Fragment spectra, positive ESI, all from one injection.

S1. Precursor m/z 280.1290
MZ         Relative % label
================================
57.0451    5          C2H5N2+
74.0714    46
90.0548    2
92.0493    3
108.0442   7          C6H6NO+
109.0476   6
124.0868   13         C6H10N3+
125.0903   11
135.0438   32         C8H7O2+
137.0595   12         C8H9O2+
144.0765   11         C5H10N3O2+
147.0438   8          C9H7O2+
156.0110   10
157.0147   8
164.0703   12         C9H10NO2+
165.0542   4
175.0387   100        C10H7O3+
178.0860   7          C10H12NO2+
192.0653   5          C10H10NO3+ loss of C3H8N2O
204.0434   20
205.0467   20
206.0808   49         C11H12NO3+ loss of C2H6N2O
214.1164   3
248.1027   18         C12H14N3O3+ loss of CH4O
262.1184   9          C13H16N3O3+ loss of H2O
280.1289   91         C13H18N3O4+ (precursor)
-> Likely formula C13H17N3O4 ([M+H]+, ion C13H18N3O4+). Retention time: 142 s.

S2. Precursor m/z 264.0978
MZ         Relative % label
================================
60.0560    6
119.0491   1
134.0601   1
135.0437   11         C8H7O2+
147.0438   12         C9H7O2+
149.0595   3          C9H9O2+
164.0703   19         C9H10NO2+
174.0532   1
175.0387   51         C10H7O3+ loss of C2H7N3O
177.0543   1
186.0657   2
189.0655   1
192.0651   3          C10H10NO3+ loss of C2H4N2O
194.0808   2
202.0605   1
205.0492   29         C11H9O4+ loss of CH5N3
206.0921   2          C10H12N3O2+ loss of C2H2O2
216.0765   5          C11H10N3O2+ loss of CH4O2
232.0714   11         C11H10N3O3+ loss of CH4O
234.0870   16         C11H12N3O3+ loss of CH2O
264.0975   100        C12H14N3O4+ (precursor)
-> Likely formula C12H13N3O4 ([M+H]+, ion C12H14N3O4+). Retention time: 143 s.

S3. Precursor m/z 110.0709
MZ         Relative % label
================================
56.0499    4          C3H6N+ loss of C2H2N2
68.0497    10         C4H6N+ loss of CH2N2
69.0450    60         C3H5N2+ loss of C2H3N
83.0604    17         C4H7N2+ loss of HCN
93.0446    3          C5H5N2+ loss of NH3
110.0711   100        C5H8N3+ (precursor)
-> Ion formula C5H8N3+; adduct and structure open. Retention time: 153 s.

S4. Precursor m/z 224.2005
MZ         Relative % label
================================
55.0547    8          C4H7+
67.0545    23         C5H7+
69.0701    9          C5H9+
70.0654    4          C4H8N+
79.0543    17         C6H7+
81.0336    26         C5H5O+
81.0699    26         C6H9+
83.0492    4          C5H7O+
83.0856    4          C6H11+
84.0808    4          C5H10N+
91.0542    13         C7H7+
93.0698    16         C7H9+
95.0490    9          C6H7O+
95.0854    22         C7H11+
105.0698   9          C8H9+
107.0854   12         C8H11+
109.0648   4          C7H9O+
109.1011   8          C8H13+
119.0854   9          C9H11+
121.1009   8          C9H13+
133.1009   8
143.0729   5
147.1168   6          C11H15+ loss of C3H11NO
156.1381   9          C9H18NO+ loss of C5H8
163.0737   6
195.1615   8
215.1952   7
224.2006   100        C14H26NO+ (precursor)
-> Likely formula C14H25NO ([M+H]+, ion C14H26NO+). Retention time: 165 s.

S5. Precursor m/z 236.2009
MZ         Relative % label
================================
55.0548    3          C4H7+
67.0546    7          C5H7+
69.0700    5          C5H9+
70.0654    2          C4H8N+
79.0543    9          C6H7+
81.0336    12         C5H5O+
81.0699    9          C6H9+
83.0492    2          C5H7O+
83.0854    4          C6H11+
91.0542    5          C7H7+
93.0699    8          C7H9+
95.0491    3          C6H7O+
95.0854    4          C7H11+
98.9193    2
105.0698   4          C8H9+
107.0491   8          C7H7O+
107.0857   4          C8H11+
109.1013   2          C8H13+
117.0701   3          C9H9+
121.0283   10
121.0643   3          C8H9O+
121.1016   2          C9H13+
128.1355   2
131.0852   5
133.1012   2          C10H13+
208.1879   5
218.1730   9
236.2015   100        C15H26NO+ (precursor)
-> Ion formula C15H26NO+; adduct and structure open. Retention time: 167 s.

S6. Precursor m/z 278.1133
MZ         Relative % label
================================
57.0451    7          C2H5N2+
135.0439   4
160.0392   5          C9H6NO2+
188.0815   7          C10H10N3O+ loss of C3H6O3
194.0810   9          C10H12NO3+ loss of C3H4N2O
216.0766   12         C11H10N3O2+ loss of C2H6O2
246.0871   100        C12H12N3O3+ loss of CH4O
278.1132   12         C13H16N3O4+ (precursor)
-> Likely formula C13H15N3O4 ([M+H]+, ion C13H16N3O4+). Retention time: 167 s.

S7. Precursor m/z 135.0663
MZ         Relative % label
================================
67.0293    44         C3H3N2+ loss of C3H4N2
68.0246    4
68.0497    4          C4H6N+ loss of C2HN3
79.0543    1
81.0448    1
94.0399    19         C4H4N3+ loss of C2H3N
108.0554   1
135.0663   100        C6H7N4+ (precursor)
-> Ion formula C6H7N4+; adduct and structure open. Retention time: 168 s.

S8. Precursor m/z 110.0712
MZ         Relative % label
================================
56.0499    5          C3H6N+ loss of C2H2N2
68.0497    13         C4H6N+ loss of CH2N2
69.0450    78         C3H5N2+ loss of C2H3N
83.0604    24         C4H7N2+ loss of HCN
93.0446    4          C5H5N2+ loss of NH3
110.0712   100        C5H8N3+ (precursor)
-> Ion formula C5H8N3+; adduct and structure open. Retention time: 176 s.

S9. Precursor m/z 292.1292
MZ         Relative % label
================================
57.0451    18         C2H5N2+
72.0446    2          C3H6NO+
135.0441   1
135.0662   1
140.0815   1
142.0612   1
160.0395   1
161.0469   10         C9H7NO2+•
190.0610   1
217.0842   11         C11H11N3O2+•
220.0710   2
221.0678   2
228.0763   1
245.0791   46         C12H11N3O3+•
260.0783   16         C13H12N2O4+•
260.1030   16         C13H14N3O3+ loss of CH4O
262.1178   2
275.1022   22         C14H15N2O4+ loss of NH3
277.1057   3
292.1285   100        C14H18N3O4+ (precursor)
-> Likely formula C14H17N3O4 ([M+H]+, ion C14H18N3O4+). Retention time: 183 s.

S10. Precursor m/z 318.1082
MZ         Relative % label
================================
110.0712   16         C5H8N3+
124.0869   3
135.0439   6          C8H7O2+
137.0582   3
138.0661   15         C6H8N3O+
152.0817   100        C7H10N3O+
216.1130   4
244.1080   3
260.1029   3
274.1184   60         C14H16N3O3+ loss of CO2
318.1082   3          C15H16N3O5+ (precursor)
-> Ion formula probably C15H16N3O5+. This ion alone may not settle the call. Retention time: 186 s.

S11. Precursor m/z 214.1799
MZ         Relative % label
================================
55.0547    9          C4H7+
67.0545    11         C5H7+
69.0702    10         C5H9+
71.0494    6          C4H7O+
79.0543    4          C6H7+
81.0699    26         C6H9+
83.0856    9          C6H11+
85.0648    2
91.0542    4          C7H7+
93.0698    5          C7H9+
95.0854    35         C7H11+
97.0648    2
97.1010    4          C7H13+
105.0699   4          C8H9+
107.0853   2
109.0646   2
109.1010   5          C8H13+
119.0854   7          C9H11+ loss of C3H13NO2
123.0803   3
133.1012   4          C10H13+ loss of C2H11NO2
135.1164   5          C10H15+ loss of C2H9NO2
137.1322   6          C10H17+ loss of C2H7NO2
161.1326   7          C12H17+ loss of 2 H2O + NH3
168.1743   9          C11H22N+ loss of CH2O2
170.1901   13         C11H24N+ loss of CO2
178.1588   4          C12H20N+ loss of 2 H2O
196.1694   87         C12H22NO+ loss of H2O
214.1798   100        C12H24NO2+ (precursor)
-> Likely formula C12H23NO2 ([M+H]+, ion C12H24NO2+). Retention time: 188 s.

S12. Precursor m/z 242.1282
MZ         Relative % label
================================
170.0962   3
182.0963   38         C13H12N+ loss of CH4N2O
224.1181   100        C14H14N3+ loss of H2O
242.1286   12         C14H16N3O+ (precursor)
-> Likely formula C14H15N3O ([M+H]+, ion C14H16N3O+). Retention time: 192 s.

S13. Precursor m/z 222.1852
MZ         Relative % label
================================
55.0547    7          C4H7+
56.0499    4          C3H6N+
57.0340    5          C3H5O+
67.0545    49         C5H7+
69.0703    5          C5H9+
70.0654    7          C4H8N+
79.0544    63         C6H7+
81.0700    35         C6H9+
83.0856    3
91.0542    100        C7H7+
93.0699    53         C7H9+
95.0492    6          C6H7O+
95.0855    19         C7H11+
96.0807    3
105.0698   46         C8H9+
107.0855   21         C8H11+
109.1011   3
110.0965   3
117.0698   34         C9H9+
119.0855   21         C9H11+
121.1012   7          C9H13+
130.0775   3
131.0854   31
133.1010   21         C10H13+ loss of C4H11NO
145.1011   28         C11H13+ loss of C3H11NO
159.1169   5          C12H15+ loss of C2H9NO
204.1744   15         C14H22N+ loss of H2O
222.1853   15         C14H24NO+ (precursor)
-> Ion formula C14H24NO+; adduct and structure open. Retention time: 196 s.

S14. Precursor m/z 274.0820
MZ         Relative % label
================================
124.0504   11         C5H6N3O+
142.0610   15         C5H8N3O2+
149.0233   3
152.0453   100        C6H6N3O2+
170.0558   76         C6H8N3O3+
246.0873   3
274.0819   22         C13H12N3O4+ (precursor)
-> Likely formula C13H11N3O4 ([M+H]+, ion C13H12N3O4+). Retention time: 198 s.

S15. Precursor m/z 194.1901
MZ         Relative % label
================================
55.0547    7          C4H7+
56.0499    10         C3H6N+
58.0656    2
67.0545    33         C5H7+
69.0701    6          C5H9+
70.0654    3          C4H8N+
79.0543    20         C6H7+
81.0700    40         C6H9+
83.0856    5          C6H11+
84.0807    5          C5H10N+
91.0542    3
93.0698    24         C7H9+
95.0854    80         C7H11+ loss of C6H13N
96.0808    2
97.1010    2
98.0963    6          C6H12N+ loss of C7H12
107.0854   15         C8H11+ loss of C5H13N
109.1011   20         C8H13+ loss of C5H11N
110.0962   2
112.1120   4          C7H14N+ loss of C6H10
121.1010   17         C9H13+ loss of C4H11N
135.0438   7
135.1166   12         C10H15+ loss of C3H9N
177.1636   2
194.1901   100        C13H24N+ (precursor)
-> Ion formula C13H24N+; adduct and structure open. Retention time: 199 s.

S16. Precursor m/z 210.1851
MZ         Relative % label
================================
55.0547    3          C4H7+
56.0499    7          C3H6N+
67.0545    19         C5H7+
69.0701    5          C5H9+
70.0654    3          C4H8N+
71.0494    10         C4H7O+
79.0543    10         C6H7+
81.0700    22         C6H9+
83.0856    2          C6H11+
84.0808    3          C5H10N+
91.0541    3          C7H7+
93.0698    22         C7H9+
95.0490    6          C6H7O+
95.0854    22         C7H11+
97.0648    9          C6H9O+
105.0698   5          C8H9+
107.0854   13         C8H11+
109.0646   2          C7H9O+
109.1011   11         C8H13+
111.0803   4          C7H11O+ loss of C6H13N
119.0854   6
133.1010   7          C10H13+ loss of C3H11NO
135.1166   21         C10H15+ loss of C3H9NO
147.1167   3          C11H15+ loss of C2H9NO
152.1429   3          C10H18N+ loss of C3H6O
168.1746   7          C11H22N+ loss of C2H2O
175.1480   4          C13H19+ loss of H2O + NH3
210.1851   100        C13H24NO+ (precursor)
-> Likely formula C13H23NO ([M+H]+, ion C13H24NO+). Retention time: 200 s.

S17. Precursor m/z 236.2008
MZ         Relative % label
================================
55.0547    4          C4H7+
67.0545    13         C5H7+
69.0701    5          C5H9+
70.0653    3          C4H8N+
79.0543    14         C6H7+
81.0700    15         C6H9+
91.0541    22         C7H7+
93.0699    14         C7H9+
95.0854    11         C7H11+
96.0554    5
105.0697   16         C8H9+
107.0852   6          C8H11+
108.0557   4
109.1011   5          C8H13+
117.0699   9          C9H9+
119.0853   11         C9H11+
121.1011   4          C9H13+
131.0854   14
133.1009   5          C10H13+
135.1166   3          C10H15+
145.1010   9
159.1166   6          C12H15+ loss of C3H11NO
162.1024   5
214.0958   5
215.0703   11
218.1902   4          C15H24N+ loss of H2O
227.0696   4
236.2007   100        C15H26NO+ (precursor)
-> Ion formula C15H26NO+; adduct and structure open. Retention time: 202 s.

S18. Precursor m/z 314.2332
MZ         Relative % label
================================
55.0547    6          C4H7+
67.0545    17         C5H7+
69.0702    8          C5H9+
70.0653    6          C4H8N+
79.0544    13         C6H7+
81.0700    23         C6H9+
83.0856    7          C6H11+
91.0540    8          C7H7+
93.0699    19         C7H9+
95.0491    5          C6H7O+
95.0854    20         C7H11+
99.0439    6          C5H7O2+
105.0697   6          C8H9+
107.0856   13         C8H11+
109.1012   7          C8H13+
119.0854   8          C9H11+
121.1013   8          C9H13+
131.0854   6          C10H11+
133.1013   7          C10H13+
135.0443   4          C8H7O2+
135.1170   5          C10H15+
198.1849   8          C12H24NO+
226.2165   7          C14H28NO+ loss of C3H4O3
252.2319   7          C16H30NO+ loss of CH2O3
278.2112   15         C17H28NO2+ loss of 2 H2O
296.2218   47         C17H30NO3+ loss of H2O
296.2551   4
314.2325   100        C17H32NO4+ (precursor)
-> Precursor ion composition C17H32NO4+; no structure assigned. Retention time: 203 s.

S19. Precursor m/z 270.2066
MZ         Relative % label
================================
55.0548    7          C4H7+
67.0546    21         C5H7+
69.0702    8          C5H9+
70.0654    3          C4H8N+
79.0544    13         C6H7+
81.0700    23         C6H9+
83.0856    3          C6H11+
91.0541    9          C7H7+
93.0698    13         C7H9+
95.0855    22         C7H11+
105.0696   7          C8H9+
107.0491   4          C7H7O+
107.0854   11         C8H11+
109.1012   14         C8H13+
119.0852   6          C9H11+
121.1011   7          C9H13+
123.1166   3          C9H15+
133.0647   4          C9H9O+
133.1008   4          C10H13+
135.1165   3          C10H15+
136.0617   3
144.1380   3          C8H18NO+
208.2059   6          C14H26N+ loss of CH2O3
224.2010   12         C14H26NO+ loss of CH2O2
234.1850   4          C15H24NO+ loss of 2 H2O
252.1965   13
252.2323   7
270.2063   100        C15H28NO3+ (precursor)
-> Ion formula C15H28NO3+; adduct and structure open. Retention time: 210 s.

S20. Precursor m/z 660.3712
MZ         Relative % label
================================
70.0654    49         C4H8N+
72.0811    10         C4H10N+
84.0445    32         C4H6NO+
86.0964    29         C5H12N+
101.0709   100        C4H9N2O+
110.0714   6          C5H8N3+
120.0808   11         C8H10N+
143.1177   41         C7H15N2O+
155.0818   4
171.1126   31         C8H15N2O2+
172.0466   4
188.1382   6          C8H18N3O2+
215.1388   57         C10H19N2O3+
230.1293   7          C13H16N3O+
231.1129   6          C13H15N2O2+
245.1286   4
276.1338   6          C14H18N3O3+
297.9069   4
299.1710   54         C13H23N4O4+
362.2077   11
418.2486   5          C26H32N3O2+
446.2405   6
490.4769   4
581.5537   5
-> Likely formula C32H49N7O8 ([M+H]+, ion C32H50N7O8+). Retention time: 211 s.
Candidates for C32H49N7O8 [M+H]+, with the chance of each: CC(C)CC(NC(=O)CN)C(=O)NC(CCC(N)=O)C(=O)NC(Cc1ccccc1)C(=O)N1CCCC1C(=O)NC(C(=O)O)C(C)C (in silico), p=0.15; none of these, p=0.85

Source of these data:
Source given for the study: environmental samples
MS platform: Q Exactive
Method: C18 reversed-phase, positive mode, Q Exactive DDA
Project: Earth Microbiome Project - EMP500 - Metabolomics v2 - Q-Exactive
